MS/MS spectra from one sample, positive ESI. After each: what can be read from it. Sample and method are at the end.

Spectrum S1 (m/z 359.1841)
- large (over 50%): 299.1629 [C19H23O3+ loss of C2H4O2]
- medium (15 to 50%): 257.1163 [C16H17O3+]
- small (up to 15%): 217.1218,229.1216 [C15H17O2+],271.1682 [C18H23O2+ loss of C3H4O3],359.1842 [C21H27O5+ precursor]
Assignment: Ion formula C21H27O5+; adduct and structure open. Likely class: Prenol lipids. Eluted at 3.8 min.

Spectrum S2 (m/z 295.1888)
- large (over 50%): 85.0283 [C4H5O2+],133.0645 [C9H9O+],221.1168 [C13H17O3+ loss of C4H10O]
- medium (15 to 50%): 101.0231 [C4H5O3+],139.1114 [C9H15O+],175.1112 [C12H15O+],193.1219 [C12H17O2+],239.1272 [C13H19O4+ loss of C4H8],295.1890 [C17H27O4+ precursor]
- small (up to 15%): 83.0854 [C6H11+],95.0853 [C7H11+],107.0850 [C8H11+],121.1008 [C9H13+],133.1007 [C10H13+],137.0594 [C8H9O2+],151.1113 [C10H15O+],161.0957 [C11H13O+],165.0543 [C9H9O3+],179.1058 [C11H15O2+],195.1735 [C13H23O+],203.1059,277.2148
Assignment: Ion formula C17H27O4+; adduct and structure open. Eluted at 4.4 min.

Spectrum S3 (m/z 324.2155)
- large (over 50%): 191.1061 [C12H15O2+],233.1530 [C15H21O2+ loss of C3H9NO2]
- medium (15 to 50%): 149.0594 [C9H9O2+],177.0905 [C11H13O2+]
- small (up to 15%): 81.0698,121.0644 [C8H9O+],123.1165 [C9H15+],155.0311,163.1117,173.0954,201.1018,205.1218 [C13H17O2+],219.1376 [C14H19O2+],247.1683 [C16H23O2+ loss of C2H7NO2],277.1400
Assignment: Ion formula C18H30NO4+; adduct and structure open. Eluted at 4.5 min.

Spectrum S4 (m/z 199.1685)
- large (over 50%): 81.0698 [C6H9+],107.0852 [C8H11+ loss of C4H12O2],121.1008 [C9H13+ loss of C3H10O2],163.1477 [C12H19+ loss of 2 H2O]
- medium (15 to 50%): 93.0697 [C7H9+],95.0852 [C7H11+],123.1164 [C9H15+ loss of C3H8O2],135.1164 [C10H15+ loss of C2H8O2]
- small (up to 15%): 79.0541 [C6H7+],83.0854 [C6H11+],85.0646 [C5H9O+],97.1011 [C7H13+],99.0800 [C6H11O+],100.0755,109.1010 [C8H13+ loss of C4H10O2],111.0800 [C7H11O+ loss of C5H12O],111.1165,125.0957 [C8H13O+ loss of C4H10O],139.0748,139.1112 [C9H15O+ loss of C3H8O],181.1583 [C12H21O+ loss of H2O],199.1682 [C12H23O2+ precursor]
Assignment: Likely formula C12H22O2 ([M+H]+, ion C12H23O2+). Eluted at 3.9 min.

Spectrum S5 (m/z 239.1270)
- large (over 50%): 193.1216 [C12H17O2+ loss of CH2O2],221.1167 [C13H17O3+ loss of H2O]
- medium (15 to 50%): 137.0592 [C8H9O2+],165.0540 [C9H9O3+ loss of C4H10O],239.1266 [C13H19O4+ precursor]
- small (up to 15%): 81.0698 [C6H9+],83.0853 [C6H11+],93.0697,95.0854 [C7H11+],105.0333,109.1008 [C8H13+],121.1008 [C9H13+],123.1165,133.1009 [C10H13+],137.0959,147.1164,151.1114 [C10H15O+ loss of C3H4O3],163.1478,165.1273 [C11H17O+ loss of C2H2O3],175.1118 [C12H15O+ loss of CH2O2 + H2O],203.1784,221.1891
Assignment: Likely formula C13H18O4 ([M+H]+, ion C13H19O4+). Eluted at 4.7 min.

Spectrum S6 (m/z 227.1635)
- large (over 50%): 133.1009 [C10H13+ loss of C3H10O3],173.1321 [C13H17+ loss of 3 H2O],209.1532 [C13H21O2+ loss of H2O]
- medium (15 to 50%): 81.0698 [C6H9+],90.9765,93.0696 [C7H9+],95.0853 [C7H11+],105.0695 [C8H9+],107.0854 [C8H11+],111.0801 [C7H11O+],121.1010 [C9H13+],125.0957 [C8H13O+],131.0853 [C10H11+ loss of C3H12O3],149.1320 [C11H17+ loss of C2H6O3],163.1478 [C12H19+ loss of CH2O2 + H2O],191.1426 [C13H19O+ loss of 2 H2O]
- small (up to 15%): 79.0543 [C6H7+],91.0539 [C7H7+],97.0647 [C6H9O+],123.0803 [C8H11O+],135.1164 [C10H15+ loss of C3H8O3],145.1007 [C11H13+ loss of C2H10O3]
Assignment: Ion formula C13H23O3+; adduct and structure open. Eluted at 3.7 min.

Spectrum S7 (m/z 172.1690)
- large (over 50%): 172.1691 [C10H22NO+ precursor]
- medium (15 to 50%): 88.0755 [C4H10NO+ loss of C6H12]
- small (up to 15%): 85.1010 [C6H13+ loss of C4H9NO],89.9396,95.0853 [C7H11+ loss of C3H11NO],100.0753 [C5H10NO+ loss of C5H12],102.0911 [C5H12NO+ loss of C5H10],107.9502,109.1009 [C8H13+ loss of C2H9NO],116.1067 [C6H14NO+ loss of C4H8],125.9608,130.0859,130.9660,148.9767
Assignment: Likely formula C10H21NO ([M+H]+, ion C10H22NO+). Eluted at 4.1 min.
Candidates for C10H21NO [M+H]+, with the chance of each: Decanamide, CCCCCCCCCC(N)=O (0.12) | N,N-Dimethyloctanamide, CCCCCCCC(=O)N(C)C (0.07) | not listed (0.81)

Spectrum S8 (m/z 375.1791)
- large (over 50%): 283.0956,315.1218 [C18H19O5+ loss of C3H8O],357.1690 [C21H25O5+ loss of H2O]
- medium (15 to 50%): 287.1270 [C17H19O4+ loss of C4H8O2],325.1424 [C20H21O4+ loss of CH6O2]
- small (up to 15%): 199.1107,219.1008,227.1065 [C15H15O2+],228.1141,255.1005 [C16H15O3+],269.1529 [C18H21O2+],270.1614,273.1112 [C16H17O4+],297.1117 [C18H17O4+ loss of C3H10O2],297.1475 [C19H21O3+ loss of C2H6O3],300.0973,301.1054 [C17H17O5+ loss of C4H10O],314.1135,315.1568,329.1732,343.1533 [C20H23O5+ loss of CH4O],375.1758 [C21H27O6+ precursor]
Assignment: Ion formula C21H27O6+; adduct and structure open. Eluted at 3.8 min.

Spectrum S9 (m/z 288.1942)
- large (over 50%): 167.1427 [C11H19O+],242.1897 [C17H24N+ loss of CH2O2]
- medium (15 to 50%): 260.2000 [C17H26NO+ loss of CO]
- small (up to 15%): 81.0697,95.0854,104.0491,107.0851,109.1007,111.0801,121.1008,122.0596 [C7H8NO+],125.0958 [C8H13O+],149.1322 [C11H17+],172.1119,184.1120,185.1531 [C11H21O2+],200.1427 [C14H18N+ loss of C4H8O2],214.1586 [C15H20N+ loss of C3H6O2],217.1948,218.1537 [C14H20NO+ loss of C4H6O],235.2052,288.1949 [C18H26NO2+ precursor]
Assignment: Ion formula C18H26NO2+; adduct and structure open. Eluted at 4.7 min.

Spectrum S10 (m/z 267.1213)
- large (over 50%): 107.0489 [C7H7O+],267.1219 [C14H19O5+ precursor]
- medium (15 to 50%): 83.0491 [C5H7O+]
- small (up to 15%): 101.0595 [C5H9O2+],121.0645,149.0595,159.0802 [C11H11O+],161.0804 [C7H13O4+],249.1839
Assignment: Ion formula C14H19O5+; adduct and structure open. Eluted at 4.3 min.

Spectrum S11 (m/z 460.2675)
- large (over 50%): 133.0644 [C9H9O+]
- medium (15 to 50%): 113.0594 [C6H9O2+],281.1373 [C15H21O5+]
- small (up to 15%): 95.0489,119.0852 [C9H11+],131.0699 [C6H11O3+],151.0749,263.1269 [C15H19O4+]
Assignment: Tentative composition C26H38NO6+. Eluted at 4.8 min.

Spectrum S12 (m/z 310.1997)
- large (over 50%): 163.0750 [C10H11O2+],205.1218 [C13H17O2+]
- small (up to 15%): 135.0800,149.0593,173.0705,191.1060 [C12H15O2+],233.1531 [C15H21O2+ loss of C2H7NO2]
Assignment: Tentative composition C17H28NO4+. This ion alone may not settle the call. Eluted at 4.4 min.

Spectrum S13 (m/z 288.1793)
- large (over 50%): 99.0802 [C6H11O+],117.0907 [C6H13O2+],253.1427 [C14H21O4+ loss of H2O + NH3]
- medium (15 to 50%): 155.0699 [C8H11O3+]
- small (up to 15%): 81.0699 [C6H9+],85.0647,97.0647 [C6H9O+],109.0646 [C7H9O+],122.0595,127.0750 [C7H11O2+],163.1475,173.0804,193.1218 [C12H17O2+ loss of C2H9NO3],239.1277,288.1798 [C14H26NO5+ precursor]
Assignment: Likely formula C14H22O5 ([M+NH4]+, ion C14H26NO5+). Eluted at 3.7 min.

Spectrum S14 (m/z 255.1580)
- large (over 50%): 181.0855 [C10H13O3+ loss of C4H10O],199.0959 [C10H15O4+ loss of C4H8]
- medium (15 to 50%): 83.0854 [C6H11+],255.1577 [C14H23O4+ precursor]
- small (up to 15%): 81.0699 [C6H9+],85.0645,95.0853 [C7H11+],109.0647 [C7H9O+],109.1012,111.0801 [C7H11O+],125.0229 [C6H5O3+],125.0956,127.0751 [C7H11O2+],139.0749 [C8H11O2+],143.0336 [C6H7O4+],153.0905 [C9H13O2+],155.0699 [C8H11O3+],167.1428,195.1375 [C12H19O2+ loss of C2H4O2],209.1531,237.1480 [C14H21O3+ loss of H2O],237.1837
Assignment: Ion formula C14H23O4+; adduct and structure open. Eluted at 4.1 min.

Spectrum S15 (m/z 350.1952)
- large (over 50%): 245.1530 [C16H21O2+],263.1633 [C16H23O3+ loss of C3H5NO2],291.1580 [C17H23O4+ loss of C2H5NO],315.1577 [C19H23O4+ loss of H2O + NH3]
- medium (15 to 50%): 203.1061 [C13H15O2+],231.1009 [C14H15O3+],273.1479 [C17H21O3+ loss of C2H7NO2]
- small (up to 15%): 125.0595 [C7H9O2+],161.0593,191.1063,221.1175 [C13H17O3+],230.0932,245.1174 [C15H17O3+],259.1688 [C17H23O2+ loss of C2H5NO3],271.1681,273.1123 [C16H17O4+ loss of C3H11NO],287.1630
Assignment: Tentative composition C19H28NO5+. Eluted at 4.4 min.

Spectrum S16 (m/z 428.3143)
- large (over 50%): 428.3147 [C27H42NO3+ precursor]
- medium (15 to 50%): 91.0540 [C7H7+]
- small (up to 15%): 90.0911 [C4H12NO+],116.1067 [C6H14NO+],135.1037,163.0987,164.1068 [C10H14NO+],165.1143 [C10H15NO+•],172.9420,177.0902 [C11H13O2+],190.9527,224.1278 [C12H18NO3+],316.1898 [C19H26NO3+],336.2518 [C20H34NO3+ loss of C7H8],337.2598 [C20H35NO3+•],341.1279,354.1308,396.1795
Assignment: Ion formula C27H42NO3+; adduct and structure open. Eluted at 4.7 min.

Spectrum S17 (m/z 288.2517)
- large (over 50%): 88.0755 [C4H10NO+],106.0860 [C4H12NO2+]
- medium (15 to 50%): 227.2000 [C14H27O2+ loss of C2H7NO],288.2520 [C16H34NO3+ precursor]
- small (up to 15%): 135.0799,155.0159,169.0511,178.0561,236.0875,247.0777,270.2420 [C16H32NO2+ loss of H2O]
Assignment: Lauryl diethanolamide, CCCCCCCCCCCC(=O)N(CCO)CCO or a close isomer (C16H33NO3, [M+H]+). Likely class: Fatty Acyls. Eluted at 4.5 min.
Candidates for C16H33NO3 [M+H]+, with the chance of each: Lauryl diethanolamide, CCCCCCCCCCCC(=O)N(CCO)CCO (0.16) | not listed (0.84)

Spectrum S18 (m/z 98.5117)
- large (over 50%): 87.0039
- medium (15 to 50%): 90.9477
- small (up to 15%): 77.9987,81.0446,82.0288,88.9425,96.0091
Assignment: No annotation. Eluted at 4.0 min.

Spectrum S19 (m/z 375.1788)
- large (over 50%): 237.0748 [C12H13O5+],273.1110 [C16H17O4+]
- medium (15 to 50%): 245.1164 [C15H17O3+],255.1006 [C16H15O3+],333.1320 [C18H21O6+ loss of C3H6]
- small (up to 15%): 139.0384,193.0852,195.1008,199.1110,203.1059 [C13H15O2+],205.0489 [C11H9O4+],217.0490,227.1060 [C15H15O2+],247.0956,258.0877,279.1212,283.0954,301.1057 [C17H17O5+ loss of C4H10O],315.1209 [C18H19O5+ loss of C3H8O],315.1576 [C19H23O4+ loss of C2H4O2],319.1161 [C17H19O6+ loss of C4H8],331.1163
Assignment: Likely formula C21H26O6 ([M+H]+, ion C21H27O6+). Eluted at 4.6 min.

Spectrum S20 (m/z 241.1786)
- large (over 50%): 223.1686 [C14H23O2+ loss of H2O]
- medium (15 to 50%): 95.0852 [C7H11+],147.1164 [C11H15+ loss of C3H10O3],177.1633 [C13H21+ loss of CH2O2 + H2O],187.1473 [C14H19+ loss of 3 H2O],195.1007,223.0960
- small (up to 15%): 81.0697 [C6H9+],93.0697 [C7H9+],99.0801 [C6H11O+],101.0230 [C4H5O3+],107.0851 [C8H11+],109.1012 [C8H13+],121.1007 [C9H13+],123.0800 [C8H11O+],145.1007 [C11H13+ loss of C3H12O3],149.0957,167.0334,177.0905,205.0856,205.1584 [C14H21O+ loss of 2 H2O],241.1791 [C14H25O3+ precursor]
Assignment: Likely formula C14H24O3 ([M+H]+, ion C14H25O3+). Eluted at 3.9 min.

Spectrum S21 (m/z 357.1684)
- large (over 50%): 269.1525 [C18H21O2+ loss of C3H4O3],297.1471 [C19H21O3+ loss of C2H4O2],325.1422 [C20H21O4+ loss of CH4O],357.1686 [C21H25O5+ precursor]
- medium (15 to 50%): 133.0643 [C9H9O+],191.0696 [C11H11O3+],213.0903 [C14H13O2+],227.1060 [C15H15O2+],241.1579 [C17H21O+],255.1008 [C16H15O3+],255.1369 [C17H19O2+],283.0952 [C17H15O4+ loss of C4H10O],329.1734 [C20H25O4+ loss of CO]
- small (up to 15%): 163.0748 [C10H11O2+],171.1162 [C13H15+],199.1110 [C14H15O+],209.0955 [C15H13O+],212.0824,226.0982,254.1292,279.1368 [C19H19O2+ loss of C2H6O3],283.1313 [C18H19O3+ loss of C3H6O2]
Assignment: Ion formula C21H25O5+; adduct and structure open. Eluted at 4.6 min.

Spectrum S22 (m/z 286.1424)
- large (over 50%): 201.0539 [C12H9O3+ from *C(=O)C=CC=Cc1ccc2c(c1)OCO2],286.1426 [C17H20NO3+ precursor]
- medium (15 to 50%): 135.0436 [C8H7O2+]
- small (up to 15%): 84.0807 [C5H10N+ tetrahydropyridinium (piperidine type)],86.0962 [C5H12N+ from *N1CCCCC1],112.0753 [C6H10NO+ from *C(=O)N1CCCCC1],115.0537 [C9H7+],143.0487 [C10H7O+],171.0435 [C11H7O2+],173.0592 [C11H9O2+ from *C=CC=Cc1ccc2c(c1)OCO2],268.2625
Assignment: Level 2: Piperine | C17H19NO3 | [M+H]+ | O=C(C=CC=Cc1ccc2c(c1)OCO2)N1CCCCC1 Regioisomers cannot be ruled out by MS2. Class: Alkaloids and derivatives. Eluted at 4.3 min.

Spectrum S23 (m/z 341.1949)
- large (over 50%): 267.1219 [C14H19O5+ loss of C4H10O]
- medium (15 to 50%): 107.0489 [C7H7O+],149.0594 [C9H9O2+],163.1114 [C11H15O+],323.1841 [C18H27O5+ loss of H2O]
- small (up to 15%): 83.0491 [C5H7O+],101.0594 [C5H9O2+],119.0701 [C5H11O3+],159.0801,161.0806,285.1319 [C14H21O6+ loss of C4H8],299.1266
Assignment: Ion formula C18H29O6+; adduct and structure open. Likely class: Benzene and substituted derivatives. Eluted at 4.3 min.

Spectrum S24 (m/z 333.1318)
- large (over 50%): 273.1111 [C16H17O4+ loss of C2H4O2]
- medium (15 to 50%): 205.0489 [C11H9O4+],227.1060 [C15H15O2+],237.0746 [C12H13O5+ loss of C6H8O],245.1164 [C15H17O3+ loss of C3H4O3],255.1007 [C16H15O3+ loss of C2H6O3]
- small (up to 15%): 135.0800,139.0385 [C7H7O3+],177.0541,193.0852,199.1110 [C14H15O+],203.1059 [C13H15O2+],209.0954,212.0824,217.0490,230.0567,231.0649,231.1006,258.0877,301.1058 [C17H17O5+ loss of CH4O],319.1168,333.1324 [C18H21O6+ precursor]
Assignment: Ion formula C18H21O6+; adduct and structure open. Possibly an in-source product of S19. Eluted at 4.6 min.

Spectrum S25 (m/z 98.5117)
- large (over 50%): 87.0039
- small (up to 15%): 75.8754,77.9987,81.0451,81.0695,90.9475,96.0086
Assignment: Not annotated. Eluted at 4.8 min.

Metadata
Organism or sample type: Homo sapiens
Acquired on: Q Exactive
Preparation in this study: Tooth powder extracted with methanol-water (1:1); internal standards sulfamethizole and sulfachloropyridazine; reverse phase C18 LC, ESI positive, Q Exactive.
Clinical group: no disease reported
Extract: methanol-water (1:1)
Method: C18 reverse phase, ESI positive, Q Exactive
Material: tooth powder
Study: phase2 1000 teeth
Accession: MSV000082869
